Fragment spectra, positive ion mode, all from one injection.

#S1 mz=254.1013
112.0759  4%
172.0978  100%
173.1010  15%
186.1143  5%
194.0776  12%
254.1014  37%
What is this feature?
Ion C10H17NNaO5+, likely [M+Na]+ of C10H17NO5; structure open. Likely class: Carboxylic acids and derivatives. Retention time: 11.4 min.
Chance of each structure for C10H17NO5 [M+Na]+: 2-[acetyl(2-acetyloxyethyl)amino]ethyl acetate, CC(=O)OCCN(CCOC(C)=O)C(C)=O, p=0.42 | (2-acetamido-3-acetyloxybutyl) acetate, CC(=O)NC(COC(C)=O)C(C)OC(C)=O, p=0.04 | CC(=O)OCC(COC(C)=O)N(C)C(C)=O (in silico), p=0.03 | something else, p=0.51
Assigned peaks: 112.0759 = C6H10NO+ | 172.0978 = C8H14NO3+ (C2H3NaO2 lost) | 194.0776 = C8H13NNaO3+ (C2H4O2 lost) | 254.1014 = C10H17NNaO5+ precursor

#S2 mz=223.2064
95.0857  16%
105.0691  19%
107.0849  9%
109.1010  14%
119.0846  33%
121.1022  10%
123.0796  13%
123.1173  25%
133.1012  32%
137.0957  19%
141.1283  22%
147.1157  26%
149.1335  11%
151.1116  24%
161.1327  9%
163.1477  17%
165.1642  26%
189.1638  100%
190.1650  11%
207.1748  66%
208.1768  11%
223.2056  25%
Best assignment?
Ion formula C15H27O+; adduct and structure open. Retention time: 5.4 min.
Assigned peaks: 95.0857 = C7H11+ | 105.0691 = C8H9+ | 107.0849 = C8H11+ | 109.1010 = C8H13+ | 119.0846 = C9H11+ | 123.0796 = C8H11O+ | 123.1173 = C9H15+ | 137.0957 = C9H13O+ (C6H14 lost) | 141.1283 = C9H17O+ (C6H10 lost) | 149.1335 = C11H17+ (C4H10O lost) | 151.1116 = C10H15O+ (C5H12 lost) | 161.1327 = C12H17+ (C3H10O lost) | 163.1477 = C12H19+ (C3H8O lost) | 165.1642 = C12H21+ (C3H6O lost) | 189.1638 = C14H21+ (CH6O lost) | 207.1748 = C14H23O+ (CH4 lost) | 223.2056 = C15H27O+ precursor

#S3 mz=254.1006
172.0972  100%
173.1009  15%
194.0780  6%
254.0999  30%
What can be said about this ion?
Ion C10H17NNaO5+, likely [M+Na]+ of C10H17NO5; structure open. Likely class: Carboxylic acids and derivatives. Retention time: 11.9 min.
Chance of each structure for C10H17NO5 [M+Na]+: 2-[acetyl(2-acetyloxyethyl)amino]ethyl acetate, CC(=O)OCCN(CCOC(C)=O)C(C)=O, p=0.42 | (2-acetamido-3-acetyloxybutyl) acetate, CC(=O)NC(COC(C)=O)C(C)OC(C)=O, p=0.04 | CC(=O)OCC(COC(C)=O)N(C)C(C)=O (in silico), p=0.03 | something else, p=0.51
Assigned peaks: 172.0972 = C8H14NO3+ (C2H3NaO2 lost) | 194.0780 = C8H13NNaO3+ (C2H4O2 lost) | 254.0999 = C10H17NNaO5+ precursor

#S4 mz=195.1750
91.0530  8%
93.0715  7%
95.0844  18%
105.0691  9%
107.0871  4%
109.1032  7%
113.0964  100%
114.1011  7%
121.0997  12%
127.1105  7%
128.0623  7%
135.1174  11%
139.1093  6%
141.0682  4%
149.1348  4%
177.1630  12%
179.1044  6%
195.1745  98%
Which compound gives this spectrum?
Ion formula C13H23O+; adduct and structure open. May be an in-source fragment. Retention time: 3.7 min.
Assigned peaks: 95.0844 = C7H11+ | 105.0691 = C8H9+ (C5H14O lost) | 113.0964 = C7H13O+ (C6H10 lost) | 135.1174 = C10H15+ (C3H8O lost) | 177.1630 = C13H21+ (H2O lost) | 195.1745 = C13H23O+ precursor

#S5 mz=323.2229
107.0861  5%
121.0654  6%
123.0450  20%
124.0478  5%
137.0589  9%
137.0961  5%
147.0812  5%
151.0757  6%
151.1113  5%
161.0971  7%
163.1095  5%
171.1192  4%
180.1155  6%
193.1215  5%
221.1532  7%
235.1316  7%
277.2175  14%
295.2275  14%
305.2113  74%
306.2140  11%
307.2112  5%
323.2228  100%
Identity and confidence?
Ion C19H31O4+, likely [M+H]+ of C19H30O4; structure open. Retention time: 3.8 min.
Assigned peaks: 107.0861 = C8H11+ | 121.0654 = C8H9O+ | 123.0450 = C7H7O2+ | 137.0589 = C8H9O2+ | 137.0961 = C9H13O+ | 147.0812 = C10H11O+ | 151.0757 = C9H11O2+ | 151.1113 = C10H15O+ | 161.0971 = C11H13O+ | 193.1215 = C12H17O2+ | 221.1532 = C14H21O2+ | 235.1316 = C14H19O3+ (C5H12O lost) | 277.2175 = C18H29O2+ (CH2O2 lost) | 295.2275 = C18H31O3+ (CO lost) | 305.2113 = C19H29O3+ (H2O lost) | 323.2228 = C19H31O4+ precursor

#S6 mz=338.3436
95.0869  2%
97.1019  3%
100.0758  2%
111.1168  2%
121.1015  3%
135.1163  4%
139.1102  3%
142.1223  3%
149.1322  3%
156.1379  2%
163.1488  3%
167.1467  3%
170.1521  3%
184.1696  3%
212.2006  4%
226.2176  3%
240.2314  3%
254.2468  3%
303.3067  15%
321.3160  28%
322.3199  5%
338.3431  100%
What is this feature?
Ion C22H44NO+, likely [M+H]+ of C22H43NO; structure open. Likely class: Fatty Acyls. Retention time: 10.1 min.
Assigned peaks: 97.1019 = C7H13+ | 100.0758 = C5H10NO+ | 111.1168 = C8H15+ | 121.1015 = C9H13+ | 135.1163 = C10H15+ | 142.1223 = C8H16NO+ | 149.1322 = C11H17+ | 156.1379 = C9H18NO+ | 163.1488 = C12H19+ | 184.1696 = C11H22NO+ | 212.2006 = C13H26NO+ | 226.2176 = C14H28NO+ | 240.2314 = C15H30NO+ (C7H14 lost) | 254.2468 = C16H32NO+ (C6H12 lost) | 321.3160 = C22H41O+ (NH3 lost) | 338.3431 = C22H44NO+ precursor

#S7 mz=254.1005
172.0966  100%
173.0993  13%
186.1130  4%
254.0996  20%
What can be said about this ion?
Ion C10H17NNaO5+, likely [M+Na]+ of C10H17NO5; structure open. Likely class: Carboxylic acids and derivatives. Retention time: 10.3 min.
Chance of each structure for C10H17NO5 [M+Na]+: 2-[acetyl(2-acetyloxyethyl)amino]ethyl acetate, CC(=O)OCCN(CCOC(C)=O)C(C)=O, p=0.42 | (2-acetamido-3-acetyloxybutyl) acetate, CC(=O)NC(COC(C)=O)C(C)OC(C)=O, p=0.04 | CC(=O)OCC(COC(C)=O)N(C)C(C)=O (in silico), p=0.03 | something else, p=0.51
Assigned peaks: 172.0966 = C8H14NO3+ (C2H3NaO2 lost) | 186.1130 = C9H16NO3+ (CHNaO2 lost) | 254.0996 = C10H17NNaO5+ precursor

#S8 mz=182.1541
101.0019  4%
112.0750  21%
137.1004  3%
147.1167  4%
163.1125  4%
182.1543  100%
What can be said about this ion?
Ion C11H20NO+, likely [M+H]+ of C11H19NO; structure open. Retention time: 3.2 min.
Assigned peaks: 112.0750 = C6H10NO+ (C5H10 lost) | 147.1167 = C11H15+ (H2O + NH3 lost) | 182.1543 = C11H20NO+ precursor

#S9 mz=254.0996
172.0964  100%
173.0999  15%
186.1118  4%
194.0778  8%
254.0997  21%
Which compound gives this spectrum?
Ion C10H17NNaO5+, likely [M+Na]+ of C10H17NO5; structure open. Likely class: Carboxylic acids and derivatives. Retention time: 12.4 min.
Chance of each structure for C10H17NO5 [M+Na]+: 2-[acetyl(2-acetyloxyethyl)amino]ethyl acetate, CC(=O)OCCN(CCOC(C)=O)C(C)=O, p=0.42 | (2-acetamido-3-acetyloxybutyl) acetate, CC(=O)NC(COC(C)=O)C(C)OC(C)=O, p=0.04 | CC(=O)OCC(COC(C)=O)N(C)C(C)=O (in silico), p=0.03 | something else, p=0.51
Assigned peaks: 172.0964 = C8H14NO3+ (C2H3NaO2 lost) | 186.1118 = C9H16NO3+ (CHNaO2 lost) | 194.0778 = C8H13NNaO3+ (C2H4O2 lost) | 254.0997 = C10H17NNaO5+ precursor

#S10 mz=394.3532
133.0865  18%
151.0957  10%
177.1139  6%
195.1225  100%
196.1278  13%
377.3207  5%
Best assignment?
Ion C21H48NO5+, likely [M+NH4]+ of C21H44O5; structure open. Likely class: Organooxygen compounds. Retention time: 7.3 min.
Chance of each structure for C21H44O5 [M+NH4]+: 2-[2-[2-(2-tridecoxyethoxy)ethoxy]ethoxy]ethanol, CCCCCCCCCCCCCOCCOCCOCCOCCO, p=0.43 | 2-[2-[2-(2-tridecan-7-yloxyethoxy)ethoxy]ethoxy]ethanol, CCCCCCC(CCCCCC)OCCOCCOCCOCCO, p=0.03 | CCCCCCCCCCCC(C)OCCOCCOCCOCCO (in silico), p=0.03 | something else, p=0.51
Assigned peaks: 151.0957 = C6H15O4+ | 195.1225 = C8H19O5+

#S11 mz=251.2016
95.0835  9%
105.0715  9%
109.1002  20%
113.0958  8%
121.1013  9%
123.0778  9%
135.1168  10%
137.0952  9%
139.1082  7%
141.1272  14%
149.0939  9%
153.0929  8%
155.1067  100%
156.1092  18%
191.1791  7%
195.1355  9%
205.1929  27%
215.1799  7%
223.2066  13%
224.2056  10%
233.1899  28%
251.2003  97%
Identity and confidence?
Ion formula C16H27O2+; adduct and structure open. Retention time: 4.9 min.
Chance of each structure for C16H26O2 [M+H]+: Sclareolide, CC1(C)CCCC2(C)C1CCC1(C)OC(=O)CC12, p=0.22 | something else, p=0.78
Assigned peaks: 109.1002 = C8H13+ | 113.0958 = C7H13O+ | 121.1013 = C9H13+ | 135.1168 = C10H15+ | 137.0952 = C9H13O+ | 141.1272 = C9H17O+ | 155.1067 = C9H15O2+ (C7H12 lost) | 191.1791 = C14H23+ (C2H4O2 lost) | 215.1799 = C16H23+ (2 H2O lost) | 223.2066 = C15H27O+ (CO lost) | 233.1899 = C16H25O+ (H2O lost) | 251.2003 = C16H27O2+ precursor

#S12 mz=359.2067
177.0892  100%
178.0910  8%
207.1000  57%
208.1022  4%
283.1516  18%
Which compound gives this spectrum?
Ion formula C14H27N6O5+; adduct and structure open. Likely class: Organonitrogen compounds. Retention time: 3.0 min.
Chance of each structure for C14H28N6O6 [M+H-H2O]+: COCN(CO)c1nc(N(COC)COC)nc(N(COC)COC)n1, p=0.30 | something else, p=0.70
Assigned peaks: 207.1000 = C10H13N3O2+• | 283.1516 = C11H19N6O3+ (C3H8O2 lost)

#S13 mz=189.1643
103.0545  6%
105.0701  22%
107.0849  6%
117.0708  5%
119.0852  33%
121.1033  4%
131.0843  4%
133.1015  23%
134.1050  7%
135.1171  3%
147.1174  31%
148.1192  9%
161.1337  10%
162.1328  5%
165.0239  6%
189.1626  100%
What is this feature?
Ion formula C14H21+; adduct and structure open. Retention time: 5.4 min.
Assigned peaks: 103.0545 = C8H7+ (C6H14 lost) | 105.0701 = C8H9+ (C6H12 lost) | 107.0849 = C8H11+ (C6H10 lost) | 117.0708 = C9H9+ (C5H12 lost) | 119.0852 = C9H11+ (C5H10 lost) | 131.0843 = C10H11+ (C4H10 lost) | 133.1015 = C10H13+ (C4H8 lost) | 135.1171 = C10H15+ (C4H6 lost) | 147.1174 = C11H15+ (C3H6 lost) | 189.1626 = C14H21+ precursor

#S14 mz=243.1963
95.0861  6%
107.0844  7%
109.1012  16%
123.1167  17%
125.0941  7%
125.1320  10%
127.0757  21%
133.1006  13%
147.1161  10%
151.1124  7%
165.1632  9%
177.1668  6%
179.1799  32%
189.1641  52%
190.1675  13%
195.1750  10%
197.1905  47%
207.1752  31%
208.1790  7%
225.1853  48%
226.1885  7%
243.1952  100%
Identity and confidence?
Ion C14H27O3+, likely [M+H]+ of C14H26O3; structure open. Retention time: 4.0 min.
Chance of each structure for C14H26O3 [M+H]+: 5-oxotetradecanoic acid, CCCCCCCCCC(=O)CCCC(=O)O, p=0.28 | 6-Ketomyristic acid, CCCCCCCCC(=O)CCCCC(=O)O, p=0.03 | something else, p=0.69
Assigned peaks: 95.0861 = C7H11+ | 107.0844 = C8H11+ | 109.1012 = C8H13+ | 123.1167 = C9H15+ | 125.1320 = C9H17+ | 127.0757 = C7H11O2+ | 133.1006 = C10H13+ | 147.1161 = C11H15+ (C3H12O3 lost) | 165.1632 = C12H21+ (C2H6O3 lost) | 179.1799 = C13H23+ (CH2O2 + H2O lost) | 189.1641 = C14H21+ (3 H2O lost) | 195.1750 = C13H23O+ (CH4O2 lost) | 197.1905 = C13H25O+ (CH2O2 lost) | 207.1752 = C14H23O+ (2 H2O lost) | 225.1853 = C14H25O2+ (H2O lost) | 243.1952 = C14H27O3+ precursor

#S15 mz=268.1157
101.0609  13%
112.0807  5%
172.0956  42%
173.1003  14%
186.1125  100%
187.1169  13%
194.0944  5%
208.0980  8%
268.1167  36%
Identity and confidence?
Ion C11H19NNaO5+, likely [M+Na]+ of C11H19NO5; structure open. Likely class: Carboxylic acids and derivatives. Retention time: 12.3 min.
Chance of each structure for C11H19NO5 [M+Na]+: CCC(=O)OCCN(CCOC(C)=O)C(C)=O (in silico), p=0.11 | 2-[formyl(2-propanoyloxyethyl)amino]ethyl propanoate, CCC(=O)OCCN(C=O)CCOC(=O)CC, p=0.09 | something else, p=0.80
Assigned peaks: 172.0956 = C8H14NO3+ (C3H5NaO2 lost) | 186.1125 = C9H16NO3+ (C2H3NaO2 lost) | 208.0980 = C11H14NO3+ (H5NaO2 lost) | 268.1167 = C11H19NNaO5+ precursor

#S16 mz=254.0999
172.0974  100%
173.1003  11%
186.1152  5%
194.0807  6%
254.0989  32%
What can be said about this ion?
Ion C10H17NNaO5+, likely [M+Na]+ of C10H17NO5; structure open. Likely class: Carboxylic acids and derivatives. Retention time: 12.4 min.
Chance of each structure for C10H17NO5 [M+Na]+: 2-[acetyl(2-acetyloxyethyl)amino]ethyl acetate, CC(=O)OCCN(CCOC(C)=O)C(C)=O, p=0.42 | (2-acetamido-3-acetyloxybutyl) acetate, CC(=O)NC(COC(C)=O)C(C)OC(C)=O, p=0.04 | CC(=O)OCC(COC(C)=O)N(C)C(C)=O (in silico), p=0.03 | something else, p=0.51
Assigned peaks: 172.0974 = C8H14NO3+ (C2H3NaO2 lost) | 194.0807 = C10H12NO3+ (H5NaO2 lost) | 254.0989 = C10H17NNaO5+ precursor

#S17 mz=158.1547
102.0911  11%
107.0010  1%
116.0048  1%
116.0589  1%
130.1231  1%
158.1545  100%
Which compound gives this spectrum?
Ion C9H20NO+, likely [M+H]+ of C9H19NO; structure open. Retention time: 3.3 min.
Chance of each structure for C9H19NO [M+H]+: N-(2-methylpropyl)pentanamide, CCCCC(=O)NCC(C)C, p=0.15 | something else, p=0.85
Assigned peaks: 102.0911 = C5H12NO+ (C4H8 lost) | 130.1231 = C7H16NO+ (C2H4 lost) | 158.1545 = C9H20NO+ precursor

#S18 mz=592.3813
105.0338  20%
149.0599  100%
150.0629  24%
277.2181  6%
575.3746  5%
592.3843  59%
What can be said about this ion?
Ion C33H54NO8+, likely [M+NH4]+ of C33H50O8; structure open. Likely class: Benzene and substituted derivatives. Retention time: 8.1 min.
Chance of each structure for C33H50O8 [M+NH4]+: CCCCCCCCc1ccc(OCCOCCOCCOCCOCCOCCOC(=O)c2ccccc2)cc1, p=0.16 | CC(C)(C)CC(C)(C)c1ccc(OCCOCCOCCOCCOCCOCCOC(=O)c2ccccc2)cc1 (in silico), p=0.15 | something else, p=0.69
Assigned peaks: 105.0338 = C7H5O+ | 149.0599 = C9H9O2+ | 592.3843 = C33H54NO8+ precursor

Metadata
Organism: Cyanobacteria
Mass spectrometer: maXis
Dataset: Cyanobacteria Plate 32 33 34
Keywords: cyanobacterial extracts
